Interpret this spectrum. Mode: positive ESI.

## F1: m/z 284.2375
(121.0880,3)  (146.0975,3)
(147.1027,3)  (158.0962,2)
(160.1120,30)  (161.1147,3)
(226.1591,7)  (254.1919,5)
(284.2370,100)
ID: Ion formula C20H30N+; adduct and structure open. Retention 561 s.
Peak formulas, by exact mass: 284.2370: C20H30N+ precursor; 226.1591: C16H20N+ (loss of C4H10); 160.1120: C11H14N+ (loss of C9H16); 158.0962: C11H12N+ (loss of C9H18); 121.0880: C8H11N+•

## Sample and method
Species: Burkholderia
Mass spectrometer: impact
Sample: extract: ethyl acetate; strain: Burkholderia cenocepacia K56-2; genotype: wild type; medium: LB
Study: Burkholderia trimethoprim LB
MassIVE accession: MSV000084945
